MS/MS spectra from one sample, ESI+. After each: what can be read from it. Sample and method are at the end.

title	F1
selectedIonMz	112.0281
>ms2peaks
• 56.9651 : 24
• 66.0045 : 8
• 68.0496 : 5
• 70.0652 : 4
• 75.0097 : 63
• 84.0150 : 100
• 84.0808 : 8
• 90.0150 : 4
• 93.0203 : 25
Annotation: No confident match or formula. Retention 1.8 min.

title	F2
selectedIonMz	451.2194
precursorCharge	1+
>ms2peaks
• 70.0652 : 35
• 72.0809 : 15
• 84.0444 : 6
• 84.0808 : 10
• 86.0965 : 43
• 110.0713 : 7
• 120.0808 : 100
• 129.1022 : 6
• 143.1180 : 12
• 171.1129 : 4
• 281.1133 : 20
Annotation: Ion C21H31N4O7+, likely [M+H]+ of C21H30N4O7; structure open. Estimated probability 0.97. Retention 2.4 min.
Annotated peaks: 281.1133 = C13H17N2O5+ (C8H14N2O2 lost); 171.1129 = C8H15N2O2+; 143.1180 = C7H15N2O+; 129.1022 = C6H13N2O+; 120.0808 = C8H10N+; 110.0713 = C5H8N3+; 86.0965 = C5H12N+; 84.0808 = C5H10N+; 84.0444 = C4H6NO+; 72.0809 = C4H10N+; 70.0652 = C4H8N+

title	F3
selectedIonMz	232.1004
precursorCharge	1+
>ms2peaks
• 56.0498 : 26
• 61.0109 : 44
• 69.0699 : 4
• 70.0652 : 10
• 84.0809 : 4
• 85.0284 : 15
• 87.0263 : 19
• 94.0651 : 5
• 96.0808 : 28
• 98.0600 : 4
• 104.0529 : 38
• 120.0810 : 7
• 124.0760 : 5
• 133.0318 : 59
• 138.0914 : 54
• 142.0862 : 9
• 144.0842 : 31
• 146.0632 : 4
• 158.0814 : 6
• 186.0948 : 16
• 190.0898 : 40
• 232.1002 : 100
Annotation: The ion is C10H18NO3S+. Likely class: Carboxylic acids and derivatives. Estimated probability 0.96. Retention 2.6 min.
Annotated peaks: 232.1002 = precursor; 190.0898 = C8H16NO2S+ (C2H2O lost); 186.0948 = C9H16NOS+ (CH2O2 lost); 158.0814 = C7H12NO3+ (C3H6S lost); 146.0632 = C6H12NOS+ (C4H6O2 lost); 144.0842 = C7H14NS+ (C3H4O3 lost); 142.0862 = C7H12NO2+ (C3H6OS lost); 138.0914 = C8H12NO+ (C2H6O2S lost); 133.0318 = C5H9O2S+ (C5H9NO lost); 124.0760 = C7H10NO+ (C3H8O2S lost); 120.0810 = C8H10N+ (C2H8O3S lost); 104.0529 = C4H10NS+ (C6H8O3 lost); 98.0600 = C5H8NO+ (C5H10O2S lost); 96.0808 = C6H10N+ (C4H8O3S lost); 94.0651 = C6H8N+ (C4H10O3S lost); 87.0263 = C4H7S+ (C6H11NO3 lost); 85.0284 = C4H5O2+ (C6H13NOS lost); 84.0809 = C5H10N+ (C5H8O3S lost); 70.0652 = C4H8N+ (C6H10O3S lost); 69.0699 = C5H9+ (C5H9NO3S lost); 61.0109 = C2H5S+ (C8H13NO3 lost); 56.0498 = C3H6N+ (C7H12O3S lost)
Ranked candidates for C10H17NO3S [M+H]+: 17% CSCCC(NC(C)=CC(C)=O)C(=O)O (in silico); 83% not listed

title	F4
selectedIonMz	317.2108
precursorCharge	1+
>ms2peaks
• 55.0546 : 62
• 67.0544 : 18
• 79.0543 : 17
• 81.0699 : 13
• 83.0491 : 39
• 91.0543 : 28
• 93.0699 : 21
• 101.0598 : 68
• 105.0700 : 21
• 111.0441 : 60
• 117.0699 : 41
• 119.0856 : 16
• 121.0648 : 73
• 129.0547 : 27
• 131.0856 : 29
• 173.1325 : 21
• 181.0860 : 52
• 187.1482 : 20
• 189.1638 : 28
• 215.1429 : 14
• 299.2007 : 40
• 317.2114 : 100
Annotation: Level 3: related to the [M+H]+ ion of a known compound, CCC=CCC(O)C=CC1C(O)CC2OC(=CCCCC(=O)O)CC21, with -H2O2 (-34.0055 Da). Ion C20H29O3+, neutral C20H28O3. Treat the relationship as a lead only. Retention 2.6 min.
Annotated peaks: 317.2114 = precursor; 299.2007 = C20H27O2+ (H2O lost); 187.1482 = C14H19+ (C6H10O3 lost); 181.0860 = C10H13O3+ (C10H16 lost); 131.0856 = C10H11+ (C10H18O3 lost); 129.0547 = C6H9O3+ (C14H20 lost); 121.0648 = C8H9O+ (C12H20O2 lost); 119.0856 = C9H11+ (C11H18O3 lost); 117.0699 = C9H9+; 111.0441 = C6H7O2+; 105.0700 = C8H9+; 101.0598 = C5H9O2+; 93.0699 = C7H9+; 91.0543 = C7H7+; 83.0491 = C5H7O+; 81.0699 = C6H9+; 79.0543 = C6H7+; 67.0544 = C5H7+; 55.0546 = C4H7+

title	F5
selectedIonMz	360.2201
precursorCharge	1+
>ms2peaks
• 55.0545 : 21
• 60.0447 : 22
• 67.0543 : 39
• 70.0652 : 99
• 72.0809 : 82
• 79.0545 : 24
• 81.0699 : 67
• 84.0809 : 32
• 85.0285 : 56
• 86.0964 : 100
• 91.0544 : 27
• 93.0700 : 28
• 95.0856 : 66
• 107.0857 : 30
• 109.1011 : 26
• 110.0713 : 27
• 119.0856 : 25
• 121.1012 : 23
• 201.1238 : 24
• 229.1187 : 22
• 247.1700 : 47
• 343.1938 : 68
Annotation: Precursor ion composition C18H34NO4S+; no structure assigned. Retention 2.6 min.
Annotated peaks: 343.1938 = C18H31O4S+ (NH3 lost); 247.1700 = C16H23O2+ (C2H11NO2S lost); 121.1012 = C9H13+; 119.0856 = C9H11+; 109.1011 = C8H13+; 107.0857 = C8H11+; 95.0856 = C7H11+; 93.0700 = C7H9+; 91.0544 = C7H7+; 86.0964 = C5H12N+; 85.0285 = C4H5O2+; 84.0809 = C5H10N+; 81.0699 = C6H9+; 79.0545 = C6H7+; 72.0809 = C4H10N+; 70.0652 = C4H8N+; 67.0543 = C5H7+; 60.0447 = C2H6NO+; 55.0545 = C4H7+

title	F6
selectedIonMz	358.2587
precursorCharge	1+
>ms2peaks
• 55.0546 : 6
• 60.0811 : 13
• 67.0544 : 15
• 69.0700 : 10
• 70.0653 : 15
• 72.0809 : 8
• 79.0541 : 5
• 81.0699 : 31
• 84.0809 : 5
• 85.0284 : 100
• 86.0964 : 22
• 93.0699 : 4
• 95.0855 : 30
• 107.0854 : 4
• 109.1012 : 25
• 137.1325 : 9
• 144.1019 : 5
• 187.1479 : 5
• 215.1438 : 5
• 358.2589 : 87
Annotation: Lipid: CAR 12:1;O (C19H35NO5, [M+H]+). Retention 2.6 min.
Annotated peaks: 358.2589 = precursor; 187.1479 = C14H19+ (C5H17NO5 lost); 144.1019 = C7H14NO2+; 137.1325 = C10H17+; 109.1012 = C8H13+; 107.0854 = C8H11+; 95.0855 = C7H11+; 93.0699 = C7H9+; 86.0964 = C5H12N+; 85.0284 = C4H5O2+; 84.0809 = C5H10N+; 81.0699 = C6H9+; 79.0541 = C6H7+; 72.0809 = C4H10N+; 70.0653 = C4H8N+; 69.0700 = C5H9+; 67.0544 = C5H7+; 60.0811 = C3H10N+; 55.0546 = C4H7+

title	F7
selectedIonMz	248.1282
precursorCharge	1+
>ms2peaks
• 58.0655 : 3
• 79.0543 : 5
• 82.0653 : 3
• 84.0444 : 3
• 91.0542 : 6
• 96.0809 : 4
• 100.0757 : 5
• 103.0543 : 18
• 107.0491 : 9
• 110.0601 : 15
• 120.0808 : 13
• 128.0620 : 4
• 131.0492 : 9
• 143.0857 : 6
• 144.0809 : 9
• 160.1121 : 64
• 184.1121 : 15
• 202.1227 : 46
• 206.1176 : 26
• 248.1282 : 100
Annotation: Ion C14H18NO3+, likely [M+H]+ of C14H17NO3; structure open. Estimated probability 0.98. Retention 2.7 min.
Annotated peaks: 248.1282 = precursor; 206.1176 = C12H16NO2+ (C2H2O lost); 202.1227 = C13H16NO+ (CH2O2 lost); 184.1121 = C13H14N+ (CH2O2 + H2O lost); 160.1121 = C11H14N+ (C3H4O3 lost); 144.0809 = C10H10N+ (C4H8O3 lost); 143.0857 = C11H11+ (C3H7NO3 lost); 131.0492 = C9H7O+ (C5H11NO2 lost); 120.0808 = C8H10N+ (C6H8O3 lost); 110.0601 = C6H8NO+ (C8H10O2 lost); 107.0491 = C7H7O+ (C7H11NO2 lost); 103.0543 = C8H7+ (C6H11NO3 lost); 100.0757 = C5H10NO+ (C9H8O2 lost); 96.0809 = C6H10N+ (C8H8O3 lost); 91.0542 = C7H7+ (C7H11NO3 lost); 84.0444 = C4H6NO+ (C10H12O2 lost); 82.0653 = C5H8N+ (C9H10O3 lost); 79.0543 = C6H7+ (C8H11NO3 lost); 58.0655 = C3H8N+ (C11H10O3 lost)
Ranked candidates for C14H17NO3 [M+H]+: 44% 2-(4-oxopent-2-en-2-ylamino)-3-phenylpropanoic acid, CC(=O)C=C(C)NC(Cc1ccccc1)C(=O)O; 56% not listed

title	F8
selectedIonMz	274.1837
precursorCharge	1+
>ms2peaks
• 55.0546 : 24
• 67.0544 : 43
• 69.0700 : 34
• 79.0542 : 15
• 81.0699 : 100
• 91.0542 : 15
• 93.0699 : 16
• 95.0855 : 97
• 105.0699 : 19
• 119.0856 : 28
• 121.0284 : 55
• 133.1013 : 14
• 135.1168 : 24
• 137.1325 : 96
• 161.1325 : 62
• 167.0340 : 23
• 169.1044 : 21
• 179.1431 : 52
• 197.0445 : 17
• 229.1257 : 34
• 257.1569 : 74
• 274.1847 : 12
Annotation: The ion is C14H28NO2S+. Estimated probability 0.96. Retention 2.7 min.
Annotated peaks: 274.1847 = precursor; 257.1569 = C14H25O2S+ (NH3 lost); 229.1257 = C12H21O2S+ (C2H7N lost); 179.1431 = C12H19O+ (C2H9NOS lost); 169.1044 = C10H17S+ (C4H11NO2 lost); 161.1325 = C12H17+ (C2H11NO2S lost); 137.1325 = C10H17+ (C4H11NO2S lost); 135.1168 = C10H15+ (C4H13NO2S lost); 133.1013 = C10H13+ (C4H15NO2S lost); 119.0856 = C9H11+ (C5H17NO2S lost); 105.0699 = C8H9+ (C6H19NO2S lost); 95.0855 = C7H11+ (C7H17NO2S lost); 93.0699 = C7H9+ (C7H19NO2S lost); 91.0542 = C7H7+ (C7H21NO2S lost); 81.0699 = C6H9+ (C8H19NO2S lost); 79.0542 = C6H7+ (C8H21NO2S lost); 69.0700 = C5H9+; 67.0544 = C5H7+; 55.0546 = C4H7+

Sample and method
Species: Mus musculus
MS platform: Q Exactive
Preparation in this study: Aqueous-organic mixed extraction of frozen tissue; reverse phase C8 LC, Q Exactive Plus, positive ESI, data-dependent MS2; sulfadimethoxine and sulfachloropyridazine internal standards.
Run details: setting: 7.5 cm from anus; time: 89 days post infection; material: large intestine tissue; health: Chagas disease; method: reverse phase C8, positive ESI, Q Exactive Plus, ddMS2; treatment: Trypanosoma cruzi infection
Project: Mice GIMap Large-Intestine Positive
MassIVE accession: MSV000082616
